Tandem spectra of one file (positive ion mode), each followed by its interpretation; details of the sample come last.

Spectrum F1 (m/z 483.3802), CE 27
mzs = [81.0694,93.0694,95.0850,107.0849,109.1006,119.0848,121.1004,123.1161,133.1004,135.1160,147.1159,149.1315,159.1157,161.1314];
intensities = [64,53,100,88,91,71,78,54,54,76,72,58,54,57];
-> Ion C32H51O3+, likely [M+H]+ of C32H50O3; structure open. Likely class: Prenol lipids. Estimated probability 0.89. RT 6.1 min.
Fragment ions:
  m/z 161.1314 C12H17+
  m/z 159.1157 C12H15+
  m/z 149.1315 C11H17+
  m/z 147.1159 C11H15+
  m/z 135.1160 C10H15+
  m/z 133.1004 C10H13+
  m/z 123.1161 C9H15+
  m/z 121.1004 C9H13+
  m/z 119.0848 C9H11+
  m/z 109.1006 C8H13+
  m/z 107.0849 C8H11+
  m/z 95.0850 C7H11+
  m/z 93.0694 C7H9+
  m/z 81.0694 C6H9+

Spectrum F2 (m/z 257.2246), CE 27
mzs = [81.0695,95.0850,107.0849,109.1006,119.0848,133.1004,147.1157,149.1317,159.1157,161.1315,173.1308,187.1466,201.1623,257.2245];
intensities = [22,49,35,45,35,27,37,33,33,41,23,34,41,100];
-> Composition C19H29+; not identified further. Estimated probability 1.00. RT 6.1 min.
Fragment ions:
  m/z 257.2245 C19H29+ precursor
  m/z 201.1623 C15H21+ (C4H8 lost)
  m/z 187.1466 C14H19+ (C5H10 lost)
  m/z 173.1308 C13H17+ (C6H12 lost)
  m/z 161.1315 C12H17+ (C7H12 lost)
  m/z 159.1157 C12H15+ (C7H14 lost)
  m/z 149.1317 C11H17+
  m/z 147.1157 C11H15+
  m/z 133.1004 C10H13+
  m/z 119.0848 C9H11+
  m/z 109.1006 C8H13+
  m/z 107.0849 C8H11+
  m/z 95.0850 C7H11+
  m/z 81.0695 C6H9+
Chance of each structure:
  13% Androstane-3,17-diol, CC12CCC3C(CCC4CC(O)CCC43C)C1CCC2O as [M+H-2H2O]+
  9% CC12CCCC1C1CC=C3CC(O)CCC3(C)C1CC2 as [M+H-H2O]+
  9% CC12CCCC=C1CCC1C2CCC2(C)C(O)CCC12 as [M+H-H2O]+
  69% something else

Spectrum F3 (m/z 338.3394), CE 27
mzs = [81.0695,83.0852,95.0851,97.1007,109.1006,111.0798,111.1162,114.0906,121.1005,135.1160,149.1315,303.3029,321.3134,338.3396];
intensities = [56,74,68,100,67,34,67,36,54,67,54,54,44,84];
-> Composition C22H44NO+; not identified further. Estimated probability 1.00. RT 6.1 min.
Fragment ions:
  m/z 338.3396 C22H44NO+ precursor
  m/z 321.3134 C22H41O+ (NH3 lost)
  m/z 303.3029 C22H39+ (H2O + NH3 lost)
  m/z 149.1315 C11H17+
  m/z 135.1160 C10H15+
  m/z 121.1005 C9H13+
  m/z 114.0906 C6H12NO+
  m/z 111.1162 C8H15+
  m/z 111.0798 C7H11O+
  m/z 109.1006 C8H13+
  m/z 97.1007 C7H13+
  m/z 95.0851 C7H11+
  m/z 83.0852 C6H11+
  m/z 81.0695 C6H9+

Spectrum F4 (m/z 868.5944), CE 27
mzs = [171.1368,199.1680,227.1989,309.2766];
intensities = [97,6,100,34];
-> Not annotated. RT 6.1 min.

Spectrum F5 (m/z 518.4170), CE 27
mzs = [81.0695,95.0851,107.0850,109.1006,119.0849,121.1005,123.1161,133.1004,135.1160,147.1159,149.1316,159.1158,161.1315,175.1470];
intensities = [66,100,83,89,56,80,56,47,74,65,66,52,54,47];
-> Ion C32H56NO4+, likely [M+NH4]+ of C32H52O4; structure open. Likely class: Prenol lipids. Estimated probability 0.98. RT 6.1 min.
Fragment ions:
  m/z 175.1470 C13H19+
  m/z 161.1315 C12H17+
  m/z 159.1158 C12H15+
  m/z 149.1316 C11H17+
  m/z 147.1159 C11H15+
  m/z 135.1160 C10H15+
  m/z 133.1004 C10H13+
  m/z 123.1161 C9H15+
  m/z 121.1005 C9H13+
  m/z 119.0849 C9H11+
  m/z 109.1006 C8H13+
  m/z 107.0850 C8H11+
  m/z 95.0851 C7H11+
  m/z 81.0695 C6H9+

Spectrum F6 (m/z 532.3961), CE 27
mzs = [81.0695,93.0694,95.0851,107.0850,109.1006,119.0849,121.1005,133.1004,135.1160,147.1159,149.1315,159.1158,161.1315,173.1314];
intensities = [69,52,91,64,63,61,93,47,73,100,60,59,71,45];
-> Ion C32H54NO5+, likely [M+NH4]+ of C32H50O5; structure open. Estimated probability 0.98. RT 6.1 min.
Fragment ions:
  m/z 173.1314 C13H17+
  m/z 161.1315 C12H17+
  m/z 159.1158 C12H15+
  m/z 149.1315 C11H17+
  m/z 147.1159 C11H15+
  m/z 135.1160 C10H15+
  m/z 133.1004 C10H13+
  m/z 121.1005 C9H13+
  m/z 119.0849 C9H11+
  m/z 109.1006 C8H13+
  m/z 107.0850 C8H11+
  m/z 95.0851 C7H11+
  m/z 93.0694 C7H9+
  m/z 81.0695 C6H9+

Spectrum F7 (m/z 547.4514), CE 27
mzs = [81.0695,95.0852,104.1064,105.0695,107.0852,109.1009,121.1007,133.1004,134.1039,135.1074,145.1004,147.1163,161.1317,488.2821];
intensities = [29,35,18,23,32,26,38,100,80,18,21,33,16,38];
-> Level 4: C31H55FN6O | [M+H]+. RT 6.1 min.
Fragment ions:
  m/z 145.1004 C11H13+
  m/z 133.1004 C10H13+
  m/z 109.1009 C8H13+
  m/z 104.1064 C5H14NO+
  m/z 95.0852 C7H11+
  m/z 81.0695 C6H9+

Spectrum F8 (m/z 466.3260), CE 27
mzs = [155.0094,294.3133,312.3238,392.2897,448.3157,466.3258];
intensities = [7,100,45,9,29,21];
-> Ion C23H49NO6P+, likely [M+H]+ of C23H48NO6P; structure open. Likely class: Glycerophospholipids. Estimated probability 0.96. RT 6.1 min.
Fragment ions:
  m/z 466.3258 C23H49NO6P+ precursor
  m/z 448.3157 C23H47NO5P+ (H2O lost)
  m/z 392.2897 C20H43NO4P+ (C3H6O2 lost)
  m/z 312.3238 C20H42NO+
  m/z 294.3133 C20H40N+
  m/z 155.0094 C3H8O5P+

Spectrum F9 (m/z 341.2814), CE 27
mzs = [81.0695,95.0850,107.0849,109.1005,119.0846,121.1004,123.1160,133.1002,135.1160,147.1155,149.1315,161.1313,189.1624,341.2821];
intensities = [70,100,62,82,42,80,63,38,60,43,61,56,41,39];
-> Composition C24H37O+; not identified further. Estimated probability 0.99. RT 6.1 min.
Fragment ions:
  m/z 341.2821 C24H37O+ precursor
  m/z 189.1624 C14H21+
  m/z 161.1313 C12H17+
  m/z 149.1315 C11H17+
  m/z 147.1155 C11H15+
  m/z 135.1160 C10H15+
  m/z 133.1002 C10H13+
  m/z 123.1160 C9H15+
  m/z 121.1004 C9H13+
  m/z 119.0846 C9H11+
  m/z 109.1005 C8H13+
  m/z 107.0849 C8H11+
  m/z 95.0850 C7H11+
  m/z 81.0695 C6H9+

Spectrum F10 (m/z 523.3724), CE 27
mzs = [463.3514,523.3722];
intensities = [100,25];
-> Ion C32H52NaO4+, likely [M+Na]+ of C32H52O4; structure open. Estimated probability 0.94. RT 6.1 min.
Fragment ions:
  m/z 523.3722 C32H52NaO4+ precursor
  m/z 463.3514 C30H48NaO2+ (C2H4O2 lost)

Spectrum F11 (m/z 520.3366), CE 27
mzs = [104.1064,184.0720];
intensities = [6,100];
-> [M+H]+ of LPC 18:2, C26H50NO7P (rule-based lipid annotation). Double-bond position and branching are not determined. RT 6.1 min.
Fragment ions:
  m/z 184.0720 C5H15NO4P+
  m/z 104.1064 C5H14NO+

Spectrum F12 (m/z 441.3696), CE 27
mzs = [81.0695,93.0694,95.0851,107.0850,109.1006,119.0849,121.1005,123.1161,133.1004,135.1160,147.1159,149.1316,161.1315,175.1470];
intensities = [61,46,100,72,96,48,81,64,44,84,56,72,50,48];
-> Composition C30H49O2+; not identified further. Likely class: Prenol lipids. Estimated probability 1.00. RT 6.1 min.
Fragment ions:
  m/z 175.1470 C13H19+
  m/z 161.1315 C12H17+
  m/z 149.1316 C11H17+
  m/z 147.1159 C11H15+
  m/z 135.1160 C10H15+
  m/z 133.1004 C10H13+
  m/z 123.1161 C9H15+
  m/z 121.1005 C9H13+
  m/z 119.0849 C9H11+
  m/z 109.1006 C8H13+
  m/z 107.0850 C8H11+
  m/z 95.0851 C7H11+
  m/z 93.0694 C7H9+
  m/z 81.0695 C6H9+
Chance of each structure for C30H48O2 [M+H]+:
  8% allobetulone, CC1(C)CCC23CCC4(C)C(CCC5C6(C)CCC(=O)C(C)(C)C6CCC54C)C2C1OC3
  4% Betulinaldehyde, C=C(C)C1CCC2(C=O)CCC3(C)C(CCC4C5(C)CCC(O)C(C)(C)C5CCC43C)C12
  4% CC1(C)CCC23CCC4(C)C(CCC5C6(C)C(=O)CCC(C)(C)C6CCC54C)C2C1OC3
  3% C=C(C=O)C1CCC2(C)CCC3(C)C(CCC4C5(C)CCC(O)C(C)(C)C5CCC43C)C12
  81% something else

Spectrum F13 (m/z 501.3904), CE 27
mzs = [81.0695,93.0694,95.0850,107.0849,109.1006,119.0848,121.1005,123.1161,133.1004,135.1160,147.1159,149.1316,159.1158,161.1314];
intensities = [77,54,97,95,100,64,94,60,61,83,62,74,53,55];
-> Composition C32H53O4+; not identified further. Likely class: Prenol lipids. Estimated probability 1.00. RT 6.2 min.
Fragment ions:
  m/z 161.1314 C12H17+
  m/z 159.1158 C12H15+
  m/z 149.1316 C11H17+
  m/z 147.1159 C11H15+
  m/z 135.1160 C10H15+
  m/z 133.1004 C10H13+
  m/z 123.1161 C9H15+
  m/z 121.1005 C9H13+
  m/z 119.0848 C9H11+
  m/z 109.1006 C8H13+
  m/z 107.0849 C8H11+
  m/z 95.0850 C7H11+
  m/z 93.0694 C7H9+
  m/z 81.0695 C6H9+

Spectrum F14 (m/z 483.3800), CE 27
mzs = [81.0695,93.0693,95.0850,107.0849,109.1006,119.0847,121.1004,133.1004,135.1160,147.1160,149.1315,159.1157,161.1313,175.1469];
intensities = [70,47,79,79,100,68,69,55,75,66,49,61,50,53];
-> Ion C32H51O3+, likely [M+H]+ of C32H50O3; structure open. Likely class: Prenol lipids. Estimated probability 0.90. RT 6.2 min.
Fragment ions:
  m/z 175.1469 C13H19+
  m/z 161.1313 C12H17+
  m/z 159.1157 C12H15+
  m/z 149.1315 C11H17+
  m/z 147.1160 C11H15+
  m/z 135.1160 C10H15+
  m/z 133.1004 C10H13+
  m/z 121.1004 C9H13+
  m/z 119.0847 C9H11+
  m/z 109.1006 C8H13+
  m/z 107.0849 C8H11+
  m/z 95.0850 C7H11+
  m/z 93.0693 C7H9+
  m/z 81.0695 C6H9+

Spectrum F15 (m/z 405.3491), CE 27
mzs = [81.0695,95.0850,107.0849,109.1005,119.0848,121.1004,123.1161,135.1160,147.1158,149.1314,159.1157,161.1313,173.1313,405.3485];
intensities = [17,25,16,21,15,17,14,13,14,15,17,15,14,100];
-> Composition C30H45+; not identified further. Estimated probability 0.98. RT 6.2 min.
Fragment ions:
  m/z 405.3485 C30H45+ precursor
  m/z 173.1313 C13H17+
  m/z 161.1313 C12H17+
  m/z 159.1157 C12H15+
  m/z 149.1314 C11H17+
  m/z 147.1158 C11H15+
  m/z 135.1160 C10H15+
  m/z 123.1161 C9H15+
  m/z 121.1004 C9H13+
  m/z 119.0848 C9H11+
  m/z 109.1005 C8H13+
  m/z 107.0849 C8H11+
  m/z 95.0850 C7H11+
  m/z 81.0695 C6H9+
Chance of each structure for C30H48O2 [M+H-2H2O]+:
  11% Ganodermadiol, CC(=CCCC(C)C1CCC2(C)C3=CCC4C(C)(CCC(O)C4(C)C)C3=CCC12C)CO
  89% something else

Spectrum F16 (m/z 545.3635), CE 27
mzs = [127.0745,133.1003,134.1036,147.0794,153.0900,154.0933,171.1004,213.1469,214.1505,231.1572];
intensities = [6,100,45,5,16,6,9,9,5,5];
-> No confident match or formula. RT 6.2 min.

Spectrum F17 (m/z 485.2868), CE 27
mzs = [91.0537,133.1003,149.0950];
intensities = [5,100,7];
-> [M+H]+ of C29H40O6; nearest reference CCCc1ccc(C2OC(C(O)CO)C3OC(c4ccc(CCC)cc4)OC(CCC)C3O2)cc1, or a close isomer. RT 6.2 min.
Fragment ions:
  m/z 149.0950 C10H13O+
  m/z 133.1003 C10H13+
  m/z 91.0537 C7H7+

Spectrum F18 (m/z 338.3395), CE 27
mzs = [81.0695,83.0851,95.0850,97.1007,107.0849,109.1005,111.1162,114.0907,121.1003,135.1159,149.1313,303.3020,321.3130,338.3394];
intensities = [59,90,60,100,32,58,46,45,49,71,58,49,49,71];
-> Composition C22H44NO+; not identified further. May be an in-source fragment. Estimated probability 1.00. RT 6.2 min.
Fragment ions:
  m/z 338.3394 C22H44NO+ precursor
  m/z 321.3130 C22H41O+ (NH3 lost)
  m/z 303.3020 C22H39+ (H2O + NH3 lost)
  m/z 149.1313 C11H17+
  m/z 135.1159 C10H15+
  m/z 121.1003 C9H13+
  m/z 114.0907 C6H12NO+
  m/z 111.1162 C8H15+
  m/z 109.1005 C8H13+
  m/z 107.0849 C8H11+
  m/z 97.1007 C7H13+
  m/z 95.0850 C7H11+
  m/z 83.0851 C6H11+
  m/z 81.0695 C6H9+

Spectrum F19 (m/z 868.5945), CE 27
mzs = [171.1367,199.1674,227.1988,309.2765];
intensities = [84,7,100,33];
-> No confident match or formula. RT 6.2 min.

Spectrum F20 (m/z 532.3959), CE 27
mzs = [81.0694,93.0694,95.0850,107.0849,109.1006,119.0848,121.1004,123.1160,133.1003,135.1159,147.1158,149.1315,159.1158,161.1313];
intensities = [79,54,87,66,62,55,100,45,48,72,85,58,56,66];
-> Ion C32H54NO5+, likely [M+NH4]+ of C32H50O5; structure open. Estimated probability 0.98. RT 6.2 min.
Fragment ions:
  m/z 161.1313 C12H17+
  m/z 159.1158 C12H15+
  m/z 149.1315 C11H17+
  m/z 147.1158 C11H15+
  m/z 135.1159 C10H15+
  m/z 133.1003 C10H13+
  m/z 123.1160 C9H15+
  m/z 121.1004 C9H13+
  m/z 119.0848 C9H11+
  m/z 109.1006 C8H13+
  m/z 107.0849 C8H11+
  m/z 95.0850 C7H11+
  m/z 93.0694 C7H9+
  m/z 81.0694 C6H9+

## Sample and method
Species: Helicoverpa armigera
Acquired on: Thermo Fusion Tribrid Orbitrap
Study design: Helicoverpa armigera larvae were fed an artificial diet with or without a recombinant Capsicum annuum protease inhibitor (rCanPI-7). Whole larvae were sampled at early, mid and late response times for lipidomics to study metabolic and lipid adaptation to dietary protease inhibitor stress.
Medium: artificial diet
Treatment: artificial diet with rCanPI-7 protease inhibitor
Time: late response (48 h)
Method: positive mode
Material: whole larvae
Data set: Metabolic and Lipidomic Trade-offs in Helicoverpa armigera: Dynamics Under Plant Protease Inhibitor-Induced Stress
